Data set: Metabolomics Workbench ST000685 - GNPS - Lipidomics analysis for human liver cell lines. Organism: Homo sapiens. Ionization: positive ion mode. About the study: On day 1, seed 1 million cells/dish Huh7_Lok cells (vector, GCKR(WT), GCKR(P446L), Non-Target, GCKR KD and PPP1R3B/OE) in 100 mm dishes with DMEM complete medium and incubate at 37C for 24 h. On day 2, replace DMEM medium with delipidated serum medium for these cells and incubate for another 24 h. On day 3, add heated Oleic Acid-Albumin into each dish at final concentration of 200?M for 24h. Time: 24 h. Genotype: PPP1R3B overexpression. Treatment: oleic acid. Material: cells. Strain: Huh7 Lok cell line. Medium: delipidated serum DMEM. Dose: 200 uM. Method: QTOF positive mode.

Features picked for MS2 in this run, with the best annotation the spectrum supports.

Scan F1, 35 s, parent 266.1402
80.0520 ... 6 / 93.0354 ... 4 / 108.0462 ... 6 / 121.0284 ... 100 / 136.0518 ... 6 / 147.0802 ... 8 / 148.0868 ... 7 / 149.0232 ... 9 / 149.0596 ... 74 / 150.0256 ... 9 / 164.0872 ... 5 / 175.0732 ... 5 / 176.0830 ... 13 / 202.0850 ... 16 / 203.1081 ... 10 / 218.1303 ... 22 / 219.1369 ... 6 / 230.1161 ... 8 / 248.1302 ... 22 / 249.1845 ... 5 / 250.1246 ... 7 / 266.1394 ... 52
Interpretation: Composition C14H20NO4+; not identified further.
Assigned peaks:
  266.1394 = C14H20NO4+ (precursor)
  230.1161 = C14H16NO2+ (loss of 2 H2O)
  202.0850 = C12H12NO2+ (loss of C2H8O2)
  176.0830 = C11H12O2+•
  149.0596 = C9H9O2+
  149.0232 = C8H5O3+
  147.0802 = C10H11O+
  121.0284 = C7H5O2+

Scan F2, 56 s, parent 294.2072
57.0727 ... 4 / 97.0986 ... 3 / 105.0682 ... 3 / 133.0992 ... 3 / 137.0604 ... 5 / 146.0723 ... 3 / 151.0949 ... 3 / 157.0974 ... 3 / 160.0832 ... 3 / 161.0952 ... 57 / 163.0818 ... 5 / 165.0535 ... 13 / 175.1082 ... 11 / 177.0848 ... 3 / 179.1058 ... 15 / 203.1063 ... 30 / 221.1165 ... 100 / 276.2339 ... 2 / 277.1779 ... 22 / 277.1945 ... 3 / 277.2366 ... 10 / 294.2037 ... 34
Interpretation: Composition C17H28NO3+; not identified further.
Assigned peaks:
  294.2037 = C17H28NO3+ (precursor)
  277.1779 = C17H25O3+ (loss of NH3)
  221.1165 = C13H17O3+ (loss of C4H11N)
  179.1058 = C11H15O2+
  165.0535 = C9H9O3+
  161.0952 = C11H13O+
  137.0604 = C8H9O2+

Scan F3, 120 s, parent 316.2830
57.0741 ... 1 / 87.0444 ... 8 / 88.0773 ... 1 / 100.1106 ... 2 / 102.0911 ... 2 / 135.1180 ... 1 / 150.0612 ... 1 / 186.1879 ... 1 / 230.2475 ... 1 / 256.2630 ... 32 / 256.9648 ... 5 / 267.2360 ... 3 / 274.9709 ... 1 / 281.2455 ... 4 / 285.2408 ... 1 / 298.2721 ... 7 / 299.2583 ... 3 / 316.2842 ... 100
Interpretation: Composition C18H38NO3+; not identified further.
Possible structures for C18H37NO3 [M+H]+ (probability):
  2-[dodecyl(2-hydroxyethyl)amino]ethyl acetate, CCCCCCCCCCCCN(CCO)CCOC(C)=O: 0.26
  other: 0.74
Assigned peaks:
  316.2842 = C18H38NO3+ (precursor)
  299.2583 = C18H35O3+ (loss of NH3)
  298.2721 = C18H36NO2+ (loss of H2O)
  281.2455 = C18H33O2+ (loss of H2O + NH3)
  256.2630 = C16H34NO+ (loss of C2H4O2)
  230.2475 = C14H32NO+ (loss of C4H6O2)
  102.0911 = C5H12NO+
  87.0444 = C4H7O2+

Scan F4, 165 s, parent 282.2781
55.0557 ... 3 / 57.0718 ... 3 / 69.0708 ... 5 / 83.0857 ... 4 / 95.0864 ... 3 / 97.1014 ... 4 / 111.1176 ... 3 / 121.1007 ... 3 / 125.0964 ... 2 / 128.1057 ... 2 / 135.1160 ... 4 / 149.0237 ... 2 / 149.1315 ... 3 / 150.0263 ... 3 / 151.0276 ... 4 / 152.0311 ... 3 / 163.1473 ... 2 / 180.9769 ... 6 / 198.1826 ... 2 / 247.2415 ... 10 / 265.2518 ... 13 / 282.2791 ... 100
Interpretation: Likely formula C18H35NO ([M+H]+, ion C18H36NO+). Class: Fatty Acyls.
Assigned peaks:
  282.2791 = C18H36NO+ (precursor)
  265.2518 = C18H33O+ (loss of NH3)
  247.2415 = C18H31+ (loss of H2O + NH3)
  149.1315 = C11H17+
  135.1160 = C10H15+
  125.0964 = C8H13O+
  121.1007 = C9H13+
  111.1176 = C8H15+
  97.1014 = C7H13+
  95.0864 = C7H11+
  83.0857 = C6H11+
  69.0708 = C5H9+

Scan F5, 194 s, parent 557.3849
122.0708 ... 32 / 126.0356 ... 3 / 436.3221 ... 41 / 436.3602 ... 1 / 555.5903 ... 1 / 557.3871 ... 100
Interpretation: Likely formula C32H53N4O2S ([M]+, ion C32H53N4O2S+). Class: Diazines.
Possible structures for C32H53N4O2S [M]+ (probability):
  CCCCCCCCC=CCCCCCCCCCC(=O)OCCc1sc[n+](Cc2cnc(C)nc2N)c1C (in silico): 0.12
  CCCCCCCCC=CCCCCCCCCCC(=O)Nc1nc(C)ncc1C[n+]1csc(CCO)c1C (in silico): 0.08
  other: 0.80
Assigned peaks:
  557.3871 = C32H53N4O2S+ (precursor)
  122.0708 = C6H8N3+

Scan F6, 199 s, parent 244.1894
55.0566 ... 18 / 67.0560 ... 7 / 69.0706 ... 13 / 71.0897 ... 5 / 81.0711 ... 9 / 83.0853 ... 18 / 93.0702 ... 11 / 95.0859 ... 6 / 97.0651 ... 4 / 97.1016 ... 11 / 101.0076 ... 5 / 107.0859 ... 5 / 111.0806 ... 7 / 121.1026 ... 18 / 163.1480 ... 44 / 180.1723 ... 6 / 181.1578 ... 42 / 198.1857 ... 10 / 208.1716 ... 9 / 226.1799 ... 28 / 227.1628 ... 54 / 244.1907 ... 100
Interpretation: Composition C13H26NO3+; not identified further. Class: Fatty Acyls.
Assigned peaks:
  244.1907 = C13H26NO3+ (precursor)
  227.1628 = C13H23O3+ (loss of NH3)
  226.1799 = C13H24NO2+ (loss of H2O)
  198.1857 = C12H24NO+ (loss of CH2O2)
  181.1578 = C12H21O+ (loss of CH5NO2)
  163.1480 = C12H19+ (loss of CH7NO3)
  111.0806 = C7H11O+
  107.0859 = C8H11+
  97.1016 = C7H13+
  97.0651 = C6H9O+
  95.0859 = C7H11+
  93.0702 = C7H9+
  83.0853 = C6H11+
  69.0706 = C5H9+

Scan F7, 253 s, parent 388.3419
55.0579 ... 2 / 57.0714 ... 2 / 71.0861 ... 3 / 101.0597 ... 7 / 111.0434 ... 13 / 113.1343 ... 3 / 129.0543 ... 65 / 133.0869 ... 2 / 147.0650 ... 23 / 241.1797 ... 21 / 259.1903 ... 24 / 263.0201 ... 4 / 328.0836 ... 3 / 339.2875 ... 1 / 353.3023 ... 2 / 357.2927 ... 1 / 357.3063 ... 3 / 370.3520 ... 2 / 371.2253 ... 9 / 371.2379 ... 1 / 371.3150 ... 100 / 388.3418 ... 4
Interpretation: Composition C22H46NO4+; not identified further. Class: Fatty Acyls.
Assigned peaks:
  388.3418 = C22H46NO4+ (precursor)
  371.3150 = C22H43O4+ (loss of NH3)
  259.1903 = C14H27O4+
  147.0650 = C6H11O4+
  129.0543 = C6H9O3+
  111.0434 = C6H7O2+
  101.0597 = C5H9O2+

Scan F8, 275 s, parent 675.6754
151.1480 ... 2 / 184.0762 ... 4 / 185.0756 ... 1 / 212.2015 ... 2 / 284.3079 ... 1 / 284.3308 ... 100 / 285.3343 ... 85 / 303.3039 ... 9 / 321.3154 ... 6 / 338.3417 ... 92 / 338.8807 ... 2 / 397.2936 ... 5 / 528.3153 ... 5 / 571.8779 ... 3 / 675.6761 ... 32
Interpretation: Composition C44H87N2O2+; not identified further.
Assigned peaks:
  675.6761 = C44H87N2O2+ (precursor)
  338.3417 = C22H44NO+
  321.3154 = C22H41O+
  303.3039 = C22H39+
  284.3308 = C19H42N+

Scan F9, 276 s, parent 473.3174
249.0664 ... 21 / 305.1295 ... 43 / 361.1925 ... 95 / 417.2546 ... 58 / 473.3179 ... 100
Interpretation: Likely formula C29H45O3P ([M+H]+, ion C29H46O3P+). Class: Benzene and substituted derivatives.
Possible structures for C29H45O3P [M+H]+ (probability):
  CC(C)(C)c1ccc(OP(C)(=O)Oc2ccc(C(C)(C)C)cc2C(C)(C)C)c(C(C)(C)C)c1: 0.25
  bis(2,4-ditert-butylphenyl) methyl phosphite, COP(Oc1ccc(C(C)(C)C)cc1C(C)(C)C)Oc1ccc(C(C)(C)C)cc1C(C)(C)C: 0.14
  Cc1cc(C(C)(C)C)c(OP(O)Oc2ccc(C(C)(C)C)cc2C(C)(C)C)c(C(C)(C)C)c1: 0.11
  other: 0.50
Assigned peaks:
  473.3179 = C29H46O3P+ (precursor)
  417.2546 = C25H38O3P+ (loss of C4H8)
  361.1925 = C21H30O3P+
  305.1295 = C17H22O3P+
  249.0664 = C13H14O3P+

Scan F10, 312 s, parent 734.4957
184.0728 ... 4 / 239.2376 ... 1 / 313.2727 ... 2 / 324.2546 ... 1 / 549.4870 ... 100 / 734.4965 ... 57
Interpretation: [M+H]+ of PS 32:1, C38H72NO10P (rule-based lipid annotation).
Assigned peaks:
  734.4965 = C38H73NO10P+ (precursor)
  549.4870 = C35H65O4+

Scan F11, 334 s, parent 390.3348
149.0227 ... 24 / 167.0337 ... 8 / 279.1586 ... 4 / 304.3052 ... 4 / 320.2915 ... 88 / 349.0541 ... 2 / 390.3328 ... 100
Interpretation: Composition C23H45NNaO2+; not identified further. This ion alone may not settle the call.
Assigned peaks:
  390.3328 = C23H45NNaO2+ (precursor)
  320.2915 = C19H39NNaO+ (loss of C4H6O)

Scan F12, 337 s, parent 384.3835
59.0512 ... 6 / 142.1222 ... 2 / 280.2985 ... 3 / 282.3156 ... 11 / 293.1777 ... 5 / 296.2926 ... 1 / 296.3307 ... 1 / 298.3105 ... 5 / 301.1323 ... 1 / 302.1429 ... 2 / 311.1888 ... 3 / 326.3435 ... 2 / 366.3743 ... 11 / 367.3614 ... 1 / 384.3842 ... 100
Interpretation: Composition C24H50NO2+; not identified further.
Assigned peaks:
  384.3842 = C24H50NO2+ (precursor)
  366.3743 = C24H48NO+ (loss of H2O)
  298.3105 = C19H40NO+ (loss of C5H10O)
  296.3307 = C20H42N+ (loss of C4H8O2)
  296.2926 = C19H38NO+ (loss of C5H12O)
  282.3156 = C19H40N+
  280.2985 = C19H38N+
  142.1222 = C8H16NO+

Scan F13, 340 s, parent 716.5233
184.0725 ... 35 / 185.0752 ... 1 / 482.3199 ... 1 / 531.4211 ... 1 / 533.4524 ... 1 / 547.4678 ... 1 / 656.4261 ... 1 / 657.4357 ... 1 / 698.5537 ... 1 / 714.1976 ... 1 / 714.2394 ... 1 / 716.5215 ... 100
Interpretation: Composition C39H75NO8P+; not identified further. Class: Glycerophospholipids.
Assigned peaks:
  716.5215 = C39H75NO8P+ (precursor)
  184.0725 = C5H15NO4P+

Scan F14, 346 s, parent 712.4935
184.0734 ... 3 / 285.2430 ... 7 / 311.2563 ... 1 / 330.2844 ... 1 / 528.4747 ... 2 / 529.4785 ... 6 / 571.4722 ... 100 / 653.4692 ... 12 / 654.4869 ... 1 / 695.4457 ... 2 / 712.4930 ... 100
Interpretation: Fragments are those of a phosphatidylethanolamine. Mass fits PE 34:4, C39H70NO8P, as [M+H]+.
Assigned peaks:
  712.4930 = C39H71NO8P+ (precursor)
  571.4722 = C37H63O4+
  529.4785 = C32H65O5+
  285.2430 = C17H33O3+

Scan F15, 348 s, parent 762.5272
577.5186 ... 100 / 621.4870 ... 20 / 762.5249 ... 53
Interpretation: Likely formula C40H76NO10P ([M+H]+, ion C40H77NO10P+). Class: Glycerophospholipids.
Assigned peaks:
  762.5249 = C40H77NO10P+ (precursor)
  577.5186 = C37H69O4+

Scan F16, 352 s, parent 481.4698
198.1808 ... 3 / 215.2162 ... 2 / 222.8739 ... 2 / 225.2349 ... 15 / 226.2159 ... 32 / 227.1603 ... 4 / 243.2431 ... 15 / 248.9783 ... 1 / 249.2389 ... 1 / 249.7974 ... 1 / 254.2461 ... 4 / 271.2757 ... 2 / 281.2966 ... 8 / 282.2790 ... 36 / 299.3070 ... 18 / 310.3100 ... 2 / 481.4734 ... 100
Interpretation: Likely formula C30H60N2O2 ([M+H]+, ion C30H61N2O2+).
Possible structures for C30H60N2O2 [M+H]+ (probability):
  CCCCCCCCCCCCCCCC(=O)NCCNC(=O)CCCCCCCCCCC (in silico): 0.18
  other: 0.82
Assigned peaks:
  481.4734 = C30H61N2O2+ (precursor)
  310.3100 = C20H40NO+
  299.3070 = C18H39N2O+
  282.2790 = C18H36NO+
  254.2461 = C16H32NO+
  243.2431 = C14H31N2O+
  226.2159 = C14H28NO+

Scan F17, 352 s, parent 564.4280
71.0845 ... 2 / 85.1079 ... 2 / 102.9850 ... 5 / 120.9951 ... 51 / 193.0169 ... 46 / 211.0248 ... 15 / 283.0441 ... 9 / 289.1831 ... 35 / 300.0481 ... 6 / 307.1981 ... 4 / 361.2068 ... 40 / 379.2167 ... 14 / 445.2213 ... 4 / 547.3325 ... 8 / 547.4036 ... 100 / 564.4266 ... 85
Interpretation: Likely formula C30H58O6S ([M+NH4]+, ion C30H62NO6S+). Class: Carboxylic acids and derivatives.
Possible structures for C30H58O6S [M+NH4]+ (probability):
  Propanoic acid, 3,3'-sulfonylbis-, didodecyl ester, CCCCCCCCCCCCOC(=O)CCS(=O)(=O)CCC(=O)OCCCCCCCCCCCC: 0.50
  CC(C)CCCCCCCCCOC(=O)CCS(=O)(=O)CCC(=O)OCCCCCCCCCC(C)C (in silico): 0.04
  other: 0.46
Assigned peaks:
  564.4266 = C30H62NO6S+ (precursor)
  547.4036 = C30H59O6S+ (loss of NH3)
  289.1831 = C15H29O3S+
  193.0169 = C6H9O5S+
  120.9951 = C3H5O3S+
  102.9850 = C3H3O2S+

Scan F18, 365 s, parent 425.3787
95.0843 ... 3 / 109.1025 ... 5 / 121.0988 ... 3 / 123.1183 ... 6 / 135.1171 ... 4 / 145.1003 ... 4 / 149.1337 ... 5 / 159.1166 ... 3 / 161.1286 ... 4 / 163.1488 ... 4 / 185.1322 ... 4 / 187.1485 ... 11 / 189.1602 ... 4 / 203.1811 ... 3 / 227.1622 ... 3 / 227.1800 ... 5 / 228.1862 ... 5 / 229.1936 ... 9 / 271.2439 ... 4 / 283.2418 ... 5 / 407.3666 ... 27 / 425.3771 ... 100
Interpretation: Composition C30H49O+; not identified further.
Assigned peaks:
  425.3771 = C30H49O+ (precursor)
  407.3666 = C30H47+ (loss of H2O)
  283.2418 = C21H31+
  229.1936 = C17H25+
  228.1862 = C17H24+•
  227.1800 = C17H23+
  187.1485 = C14H19+
  185.1322 = C14H17+
  163.1488 = C12H19+
  159.1166 = C12H15+
  145.1003 = C11H13+
  135.1171 = C10H15+

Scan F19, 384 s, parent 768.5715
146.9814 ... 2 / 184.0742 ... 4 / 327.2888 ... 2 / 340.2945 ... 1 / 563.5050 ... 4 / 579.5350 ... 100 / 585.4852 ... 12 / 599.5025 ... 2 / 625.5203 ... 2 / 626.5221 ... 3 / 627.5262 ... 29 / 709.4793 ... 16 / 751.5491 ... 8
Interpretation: Likely formula C40H79O10P ([M+NH4]+, ion C40H83NO10P+). Class: Glycerophospholipids.
Assigned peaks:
  751.5491 = C40H80O10P+ (loss of NH3)
  585.4852 = C38H65O4+
  579.5350 = C37H71O4+

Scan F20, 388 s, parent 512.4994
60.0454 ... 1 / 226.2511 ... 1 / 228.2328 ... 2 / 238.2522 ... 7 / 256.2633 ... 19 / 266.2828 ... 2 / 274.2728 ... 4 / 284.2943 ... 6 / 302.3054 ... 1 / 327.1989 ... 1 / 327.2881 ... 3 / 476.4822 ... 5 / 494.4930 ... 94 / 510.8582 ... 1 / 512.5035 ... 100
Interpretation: Lipid Cer 32:0;O2 (C32H65NO3, [M+H]+); chains and positions are not fixed.
Assigned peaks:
  512.5035 = C32H66NO3+ (precursor)
  494.4930 = C32H64NO2+ (loss of H2O)
  476.4822 = C32H62NO+ (loss of 2 H2O)
  284.2943 = C18H38NO+
  256.2633 = C16H34NO+
  238.2522 = C16H32N+

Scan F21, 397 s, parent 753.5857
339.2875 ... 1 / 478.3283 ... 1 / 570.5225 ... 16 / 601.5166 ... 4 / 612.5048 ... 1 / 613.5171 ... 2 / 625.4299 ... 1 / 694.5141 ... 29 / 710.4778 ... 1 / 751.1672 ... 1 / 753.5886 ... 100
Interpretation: Lipid SM 36:1;O2 (C41H83N2O6P, [M+Na]+); chains and positions are not fixed.
Assigned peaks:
  753.5886 = C41H83N2NaO6P+ (precursor)
  694.5141 = C38H74NNaO6P+ (loss of C3H9N)

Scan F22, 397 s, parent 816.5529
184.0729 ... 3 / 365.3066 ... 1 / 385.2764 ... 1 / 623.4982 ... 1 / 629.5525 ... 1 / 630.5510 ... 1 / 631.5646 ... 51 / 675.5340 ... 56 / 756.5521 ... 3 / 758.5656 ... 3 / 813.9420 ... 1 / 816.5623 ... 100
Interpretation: Precursor ion composition C47H79NO8P+; no structure assigned.
Assigned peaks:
  675.5340 = C45H71O4+
  631.5646 = C41H75O4+
  184.0729 = C5H15NO4P+

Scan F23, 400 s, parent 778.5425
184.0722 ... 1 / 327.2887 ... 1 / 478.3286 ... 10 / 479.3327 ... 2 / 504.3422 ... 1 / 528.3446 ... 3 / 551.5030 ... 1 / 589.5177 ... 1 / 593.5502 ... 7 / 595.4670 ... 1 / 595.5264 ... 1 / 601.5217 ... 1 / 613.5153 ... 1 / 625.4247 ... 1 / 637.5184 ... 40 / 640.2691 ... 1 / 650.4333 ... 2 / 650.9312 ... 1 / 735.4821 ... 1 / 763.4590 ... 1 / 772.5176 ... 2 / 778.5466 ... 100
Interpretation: Level 3: PE 39:6 | C44H76NO8P | [M+H]+.
Assigned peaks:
  637.5184 = C42H69O4+
  593.5502 = C38H73O4+
  528.3446 = C28H51NO6P+
  478.3286 = C24H49NO6P+

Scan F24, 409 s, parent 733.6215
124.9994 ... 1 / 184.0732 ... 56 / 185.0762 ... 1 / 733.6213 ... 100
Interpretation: Lipid SM 36:0;O2 (C41H85N2O6P, [M+H]+); chains and positions are not fixed.
Assigned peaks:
  733.6213 = C41H86N2O6P+ (precursor)
  184.0732 = C5H15NO4P+

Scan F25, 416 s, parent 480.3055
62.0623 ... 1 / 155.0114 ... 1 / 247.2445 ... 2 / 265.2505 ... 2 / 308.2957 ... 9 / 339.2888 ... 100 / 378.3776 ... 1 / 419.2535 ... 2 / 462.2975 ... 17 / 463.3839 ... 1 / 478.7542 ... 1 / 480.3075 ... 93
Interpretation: Lipid LPE 18:1 (C23H46NO7P, [M+H]+), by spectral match. The chain is known only by its carbons and double bonds. Compound class: lysophosphatidylethanolamine.
Assigned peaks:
  480.3075 = C23H47NO7P+ (precursor)
  462.2975 = C23H45NO6P+ (loss of H2O)
  419.2535 = C21H40O6P+ (loss of C2H7NO)
  339.2888 = C21H39O3+
  308.2957 = C20H38NO+
